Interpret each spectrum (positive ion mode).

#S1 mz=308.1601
{"ms2": [[237.123, 9, "C12H17N2O3+ (loss of C3H5NO)"], [220.095, 5], [191.116, 7], [174.093, 7], [166.086, 49, "C9H12NO2+ (loss of C6H10N2O2)"], [161.093, 6, "C6H13N2O3+ (loss of C9H9NO)"], [149.059, 10, "C9H9O2+ (loss of C6H13N3O2)"], [146.059, 3], [144.084, 7], [143.080, 23], [131.050, 8], [121.084, 6], [120.080, 100, "C8H10N+ (loss of C7H12N2O4)"], [114.055, 62, "C5H8NO2+ (loss of C10H14N2O2)"], [107.050, 5], [103.056, 7], [73.030, 6], [72.045, 4]]}
Assignment: C15H22N3O4+; most likely C15H21N3O4 as [M+H]+. No structure assigned. Likely class: Peptidomimetics. Observed at 1.7 min.
Chance of each structure for C15H21N3O4 [M+H]+: NCCC(=O)NCCC(=O)NC(Cc1ccccc1)C(=O)O (in silico) 0.18; CC(NC(=O)CCN)C(=O)NC(Cc1ccccc1)C(=O)O (in silico) 0.03; other 0.79

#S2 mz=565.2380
{"ms2": [[547.228, 11], [519.229, 10, "C21H35N4O11+ (loss of CH2O2)"], [505.214, 9, "C20H33N4O11+ (loss of C2H4O2)"], [333.130, 11, "C13H21N2O8+"], [315.120, 24, "C13H19N2O7+"], [283.093, 9, "C12H15N2O6+"], [273.109, 14, "C11H17N2O6+"], [255.098, 29, "C11H15N2O5+"], [206.119, 10], [205.118, 100, "C8H17N2O4+"], [201.087, 20], [187.071, 13], [163.108, 23, "C6H15N2O3+"], [159.112, 21, "C7H15N2O2+"], [145.097, 18, "C6H13N2O2+"], [142.087, 31, "C7H12NO2+"], [120.080, 41], [100.076, 49, "C5H10NO+"]]}
Assignment: [M+H]+ of C22H36N4O13. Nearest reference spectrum Aerobactin, C(C)(=O)N(O)CCCCC(NC(=O)CC(O)(CC(=O)NC(CCCCN(O)C(C)=O)C(=O)O)C(=O)O)C(=O)O; the fit is partial, so an isomer is as likely. (Organic acids and derivatives > Carboxylic acids and derivatives). Observed at 2.9 min.

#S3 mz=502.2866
{"ms2": [[260.161, 68], [244.169, 7, "C16H22NO+"], [244.132, 8, "C15H18NO2+"], [243.134, 75, "C11H19N2O4+"], [240.132, 14], [216.144, 13], [215.139, 79, "C10H19N2O3+"], [215.104, 9], [213.087, 8, "C9H13N2O4+"], [197.127, 12, "C8H15N5O+•"], [185.092, 10, "C8H13N2O3+"], [155.080, 7], [148.081, 9], [147.075, 100, "C5H11N2O3+"], [130.049, 44, "C5H8NO3+"], [129.103, 31, "C6H13N2O+"], [101.073, 8], [86.096, 43, "C5H12N+"]]}
Assignment: Ion formula C22H40N5O8+; adduct and structure open. Observed at 3.1 min.

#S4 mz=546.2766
{"ms2": [[457.229, 6, "C20H33N4O8+ (loss of C3H7NO2)"], [429.233, 12, "C19H33N4O7+ (loss of C4H7NO3)"], [411.225, 5], [345.148, 20], [344.145, 100, "C14H22N3O7+"], [316.149, 5, "C13H22N3O6+"], [272.161, 4], [245.075, 7], [231.061, 14, "C8H11N2O6+"], [230.121, 5], [229.118, 43, "C10H17N2O4+"], [217.082, 5, "C8H13N2O5+"], [203.139, 13, "C9H19N2O3+"], [203.065, 6, "C7H11N2O5+"], [202.126, 8], [201.123, 65, "C9H17N2O3+"], [183.111, 6], [86.097, 40, "C5H12N+"]]}
Assignment: C23H40N5O10+; most likely C23H39N5O10 as [M+H]+. No structure assigned. Likely class: Polypeptides. Observed at 3.1 min.

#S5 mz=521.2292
{"ms2": [[407.229, 25], [310.176, 34, "C15H24N3O4+"], [263.143, 41], [260.097, 14], [259.093, 80, "C10H15N2O6+"], [241.083, 22, "C13H11N3O2+•"], [231.098, 100, "C9H15N2O5+"], [215.139, 21, "C10H19N2O3+"], [213.123, 28, "C10H17N2O3+"], [213.087, 35, "C9H13N2O4+"], [197.129, 11], [195.076, 23, "C9H11N2O3+"], [187.069, 14], [183.148, 15], [167.080, 26], [150.058, 42, "C5H12NO2S+"], [102.055, 26, "C4H8NO2+"], [86.096, 33, "C5H12N+"]]}
Assignment: C21H37N4O9S+; most likely C21H36N4O9S as [M+H]+. No structure assigned. Observed at 3.2 min.
Chance of each structure for C21H36N4O9S [M+H]+: CSCCC(NC(=O)C(CC(C)C)NC(=O)C(CCC(=O)O)NC(=O)C(N)CCC(=O)O)C(=O)O (in silico) 0.10; CCC(C)C(NC(=O)C(CCC(=O)O)NC(=O)C(N)CCC(=O)O)C(=O)NC(CCSC)C(=O)O (in silico) 0.04; other 0.86

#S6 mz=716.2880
{"ms2": [[716.284, 12, "C32H42N7O12+ precursor"], [611.247, 15, "C29H35N6O9+ (loss of C3H7NO3)"], [583.250, 12], [473.204, 24], [448.182, 34], [391.161, 42], [374.135, 10], [368.162, 12], [362.134, 13], [269.114, 24], [245.096, 10], [244.092, 100], [226.082, 11, "C9H12N3O4+"], [221.092, 11, "C11H13N2O3+"], [216.098, 55], [193.098, 10, "C10H13N2O2+"], [136.076, 61, "C8H10NO+"], [120.080, 27, "C8H10N+"]]}
Assignment: C32H42N7O12+; most likely C32H41N7O12 as [M+H]+. No structure assigned. Observed at 3.3 min.
Chance of each structure for C32H41N7O12 [M+H]+: NC(=O)CC(N)C(=O)NC(CCC(=O)O)C(=O)NC(Cc1ccccc1)C(=O)NCC(=O)NC(Cc1ccc(O)cc1)C(=O)NC(CO)C(=O)O (in silico) 0.20; other 0.80

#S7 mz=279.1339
{"ms2": [[215.155, 3], [189.140, 4], [174.096, 3], [166.087, 9, "C9H12NO2+ (loss of C5H7NO2)"], [149.058, 3], [131.049, 5, "C9H7O+ (loss of C5H12N2O3)"], [120.080, 100, "C8H10N+ (loss of C6H9NO4)"], [114.054, 37, "C5H8NO2+ (loss of C9H11NO2)"], [107.049, 5, "C7H7O+ (loss of C7H12N2O3)"], [103.053, 8], [84.081, 6, "C5H10N+ (loss of C9H9NO4)"], [72.045, 11, "C3H6NO+"]]}
Assignment: C14H19N2O4+; most likely C14H18N2O4 as [M+H]+. No structure assigned. Observed at 3.4 min.
Chance of each structure for C14H18N2O4 [M+H]+: 2-(3-acetamidopropanoylamino)-3-phenylpropanoic acid, CC(=O)NCCC(=O)NC(Cc1ccccc1)C(=O)O (in silico) 0.22; other 0.78

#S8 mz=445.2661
{"ms2": [[346.197, 5, "C15H28N3O6+ (loss of C5H9NO)"], [314.172, 8], [248.131, 5], [247.128, 39, "C10H19N2O5+ (loss of C10H18N2O2)"], [229.118, 7, "C10H17N2O4+"], [215.102, 14, "C9H15N2O4+"], [213.087, 5, "C9H13N2O4+"], [212.091, 10, "C10H14NO4+"], [201.123, 27, "C9H17N2O3+"], [199.144, 19, "C10H19N2O2+"], [187.108, 19, "C8H15N2O3+"], [172.153, 10], [171.149, 100, "C9H19N2O+"], [166.086, 6, "C9H12NO2+"], [141.101, 6, "C7H13N2O+"], [132.102, 26, "C6H14NO2+"], [86.097, 8, "C5H12N+"], [72.081, 29, "C4H10N+"]]}
Assignment: C20H37N4O7+; most likely C20H36N4O7 as [M+H]+. No structure assigned. Observed at 3.4 min.
Chance of each structure for C20H36N4O7 [M+H]+: CC(C)CC(NC(=O)C(CC(=O)O)NC(=O)C(NC(=O)C(N)C(C)C)C(C)C)C(=O)O (in silico) 0.16; CCC(C)C(NC(=O)C(CC(=O)O)NC(=O)C(NC(=O)C(N)C(C)C)C(C)C)C(=O)O (in silico) 0.05; other 0.79

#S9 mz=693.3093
{"ms2": [[693.315, 5, "C31H45N6O12+ precursor"], [691.332, 5], [622.034, 3], [401.200, 15], [380.143, 6], [294.117, 4], [293.114, 32, "C15H13N6O+"], [289.122, 7], [288.117, 100, "C11H18N3O6+"], [266.121, 3], [265.117, 29, "C13H17N2O4+"], [213.086, 15, "C9H13N2O4+"], [197.130, 6], [185.092, 9, "C8H13N2O3+"], [183.148, 5], [169.135, 5], [136.075, 13, "C8H10NO+"], [70.065, 6, "C4H8N+"]]}
Assignment: C31H45N6O12+; most likely C31H44N6O12 as [M+H]+. No structure assigned. Likely class: Polypeptides. Observed at 3.5 min.

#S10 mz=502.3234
{"ms2": [[314.207, 24, "C15H28N3O4+ (loss of C8H16N2O3)"], [296.197, 24, "C15H26N3O3+"], [290.169, 8, "C12H24N3O5+"], [270.184, 6, "C18H24NO+"], [215.138, 37, "C10H19N2O3+"], [214.162, 10], [213.159, 45, "C11H21N2O2+"], [213.131, 7], [197.127, 12, "C10H17N2O2+"], [189.122, 16, "C8H17N2O3+"], [188.145, 15], [187.144, 100, "C9H19N2O2+"], [186.168, 11], [185.164, 74, "C10H21N2O+"], [169.131, 9], [142.121, 8], [86.096, 43, "C5H12N+"], [72.081, 9, "C4H10N+"]]}
Assignment: C23H44N5O7+; most likely C23H43N5O7 as [M+H]+. No structure assigned. Observed at 3.5 min.

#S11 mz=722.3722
{"ms2": [[722.371, 31, "C33H52N7O11+ precursor"], [576.301, 21, "C28H42N5O8+ (loss of C5H10N2O3)"], [461.274, 18], [433.282, 19], [375.188, 37], [349.196, 17], [348.193, 47], [331.183, 24], [330.181, 100, "C18H24N3O3+"], [328.188, 14], [262.104, 49], [249.124, 53, "C13H17N2O3+"], [245.076, 14, "C9H13N2O6+"], [231.112, 88, "C13H15N2O2+"], [221.129, 29, "C12H17N2O2+"], [185.165, 18, "C10H21N2O+"], [147.076, 31, "C5H11N2O3+"], [120.081, 16, "C8H10N+"]]}
Assignment: C33H52N7O11+; most likely C33H51N7O11 as [M+H]+. No structure assigned. Likely class: Carboxylic acids and derivatives. Observed at 3.6 min.

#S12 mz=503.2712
{"ms2": [[372.177, 7], [260.096, 11], [259.092, 71, "C10H15N2O6+"], [246.188, 6], [245.185, 31, "C12H25N2O3+"], [241.081, 25, "C10H13N2O5+"], [232.100, 12], [231.097, 100, "C9H15N2O5+"], [215.138, 13, "C10H19N2O3+"], [213.086, 23, "C9H13N2O4+"], [197.128, 6, "C10H17N2O2+"], [195.076, 17, "C9H11N2O3+"], [167.081, 18, "C8H11N2O2+"], [132.100, 10], [129.065, 8, "C5H9N2O2+"], [102.055, 21, "C4H8NO2+"], [86.097, 27, "C5H12N+"], [84.044, 12, "C4H6NO+"]]}
Assignment: C22H39N4O9+; most likely C22H38N4O9 as [M+H]+. No structure assigned. Observed at 3.6 min.

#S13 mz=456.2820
{"ms2": [[422.229, 71], [342.240, 38], [325.187, 58, "C15H25N4O4+ (loss of C6H13NO2)"], [308.161, 98, "C15H22N3O4+ (loss of C6H16N2O2)"], [266.150, 99, "C13H20N3O3+ (loss of C8H18N2O3)"], [249.123, 38, "C13H17N2O3+"], [245.184, 37], [221.129, 90, "C12H17N2O2+"], [220.144, 64, "C12H18N3O+"], [212.102, 42, "C9H14N3O3+"], [211.144, 39, "C11H19N2O2+"], [195.076, 71, "C9H11N2O3+"], [193.133, 38, "C11H17N2O+"], [184.108, 36, "C8H14N3O2+"], [183.149, 100, "C10H19N2O+"], [125.071, 58, "C6H9N2O+"], [86.096, 37, "C5H12N+"], [70.066, 34, "C4H8N+"]]}
Assignment: C21H38N5O6+; most likely C21H37N5O6 as [M+H]+. No structure assigned. Observed at 3.7 min.
Chance of each structure for C21H37N5O6 [M+H]+: CC(C)CC(NC(=O)C(CC(C)C)NC(=O)C1CCCN1C(=O)C(N)CC(N)=O)C(=O)O (in silico) 0.06; CCC(C)C(NC(=O)C(CC(C)C)NC(=O)C1CCCN1C(=O)C(N)CC(N)=O)C(=O)O (in silico) 0.04; CCC(C)C(NC(=O)C1CCCN1C(=O)C(N)CC(N)=O)C(=O)NC(CC(C)C)C(=O)O (in silico) 0.03; other 0.87

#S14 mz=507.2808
{"ms2": [[360.229, 4], [262.148, 7], [261.144, 39, "C11H21N2O5+"], [248.149, 4], [247.144, 27, "C14H19N2O2+"], [243.131, 3], [220.151, 10], [219.149, 88, "C13H19N2O+"], [213.159, 7, "C11H21N2O2+"], [185.164, 8, "C10H21N2O+"], [149.065, 3], [148.061, 26], [143.115, 2], [130.049, 3], [121.084, 8], [120.080, 100, "C8H10N+"], [86.097, 19, "C5H12N+"], [72.082, 3]]}
Assignment: C25H39N4O7+; most likely C25H38N4O7 as [M+H]+. No structure assigned. Likely class: Polypeptides. Observed at 3.8 min.
Chance of each structure for C25H38N4O7 [M+H]+: CC(C)CC(NC(=O)C(NC(=O)C(N)Cc1ccccc1)C(C)C)C(=O)NC(CCC(=O)O)C(=O)O (in silico) 0.18; CCC(C)C(NC(=O)C(NC(=O)C(N)Cc1ccccc1)C(C)C)C(=O)NC(CCC(=O)O)C(=O)O (in silico) 0.03; other 0.79

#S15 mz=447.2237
{"ms2": [[316.129, 23, "C16H18N3O4+ (loss of C6H13NO2)"], [298.115, 6], [277.100, 8], [270.124, 23, "C15H16N3O2+ (loss of C7H15NO4)"], [243.134, 13, "C11H19N2O4+"], [215.139, 33, "C10H19N2O3+"], [206.101, 8], [205.096, 27, "C11H13N2O2+"], [189.076, 9], [188.070, 100, "C11H10NO2+"], [170.059, 6, "C11H8NO+"], [159.092, 15, "C10H11N2+"], [146.059, 11, "C9H8NO+"], [132.081, 14, "C9H10N+"], [130.066, 16, "C9H8N+"], [129.103, 5], [102.054, 9, "C4H8NO2+"], [86.097, 34, "C5H12N+"]]}
Assignment: C22H31N4O6+; most likely C22H30N4O6 as [M+H]+. No structure assigned. Likely class: Polypeptides. Observed at 3.8 min.
Chance of each structure for C22H30N4O6 [M+H]+: CC(C)CC(N)C(=O)NC(CCC(=O)O)C(=O)NC(Cc1c[nH]c2ccccc12)C(=O)O 0.46; Neogen, CCC(C)C(N)C(=O)NC(CCC(=O)O)C(=O)NC(Cc1c[nH]c2ccccc12)C(=O)O 0.15; other 0.39

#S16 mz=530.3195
{"ms2": [[455.284, 3], [343.206, 8], [342.203, 38, "C16H28N3O5+ (loss of C8H16N2O3)"], [314.208, 7, "C15H28N3O4+"], [302.206, 4], [296.197, 4, "C15H26N3O3+"], [230.121, 14], [229.118, 100, "C10H17N2O4+"], [227.175, 11, "C12H23N2O2+"], [202.125, 6], [201.123, 50, "C9H17N2O3+"], [199.180, 16, "C11H23N2O+"], [190.124, 2], [189.123, 20, "C8H17N2O3+"], [183.113, 5, "C9H15N2O2+"], [156.101, 2], [87.099, 3], [86.096, 46, "C5H12N+"]]}
Assignment: C24H44N5O8+; most likely C24H43N5O8 as [M+H]+. No structure assigned. Observed at 3.9 min.

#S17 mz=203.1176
{"ms2": [[155.061, 3, "C10H7N2+ (loss of C2H8O)"], [145.084, 10], [144.081, 100, "C10H10N+ (*CCc1c[nH]c2ccccc12)"], [143.072, 18, "C10H9N+•"], [117.070, 12, "C9H9+ (loss of C3H6N2O)"], [115.054, 4, "C9H7+ (loss of C3H8N2O)"]]}
Assignment: [M+H]+ of N-Acetyltryptamine (C12H14N2O); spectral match. CC(=O)NCCc1c[nH]c2ccccc12 Stereochemistry is not determined. Observed at 4.0 min.

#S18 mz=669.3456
{"ms2": [[669.340, 12, "C30H49N6O11+ precursor"], [666.340, 5], [442.201, 11], [441.197, 27, "C19H29N4O8+"], [413.201, 15], [329.115, 13], [328.114, 100, "C13H18N3O7+"], [326.173, 6], [325.172, 6, "C11H25N4O7+"], [324.163, 5], [310.106, 6], [230.156, 10], [229.154, 57, "C11H21N2O3+"], [214.090, 7], [213.087, 30, "C9H13N2O4+"], [185.092, 12, "C8H13N2O3+"], [183.151, 7], [136.075, 5, "C8H10NO+"]]}
Assignment: C30H49N6O11+; most likely C30H48N6O11 as [M+H]+. No structure assigned. Observed at 4.0 min.

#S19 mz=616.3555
{"ms2": [[616.355, 4, "C28H50N5O10+ precursor"], [485.261, 13, "C22H37N4O8+ (loss of C6H13NO2)"], [457.267, 5], [373.179, 13], [372.177, 69, "C16H26N3O7+"], [354.166, 5, "C16H24N3O6+"], [259.092, 16, "C10H15N2O6+"], [245.186, 9, "C12H25N2O3+"], [244.137, 15], [243.134, 100, "C11H19N2O4+"], [241.082, 5, "C10H13N2O5+"], [231.098, 5, "C9H15N2O5+"], [216.141, 8], [215.139, 68, "C10H19N2O3+"], [197.128, 9, "C10H17N2O2+"], [132.101, 9, "C6H14NO2+"], [102.053, 5], [86.097, 16, "C5H12N+"]]}
Assignment: C28H50N5O10+; most likely C28H49N5O10 as [M+H]+. No structure assigned. Observed at 4.0 min.

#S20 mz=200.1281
{"ms2": [[200.127, 8, "C10H18NO3+ precursor"], [158.117, 15, "C8H16NO2+ (loss of C2H2O)"], [155.126, 10], [154.123, 100, "C9H16NO+ (loss of CH2O2)"], [136.111, 68, "C9H14N+ (loss of CH2O2 + H2O)"], [121.087, 6], [113.116, 6], [112.112, 82, "C7H14N+ (loss of C3H4O3)"], [110.061, 8], [100.078, 8], [96.081, 22, "C6H10N+ (loss of C4H8O3)"], [95.085, 19, "C7H11+ (loss of C3H7NO3)"], [84.044, 10, "C4H6NO+ (loss of C6H12O2)"], [81.057, 4]]}
Assignment: C10H18NO3+; most likely C10H17NO3 as [M+H]+. No structure assigned. Likely class: Carboxylic acids and derivatives. Observed at 4.1 min.

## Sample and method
Source given for the study: food metagenome
Mass spectrometer: maXis
Method: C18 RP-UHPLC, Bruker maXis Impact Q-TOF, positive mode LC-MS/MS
Material: food and beverage
Extract: ethanol
Dataset: Global Foodomics dataset 3500
Repository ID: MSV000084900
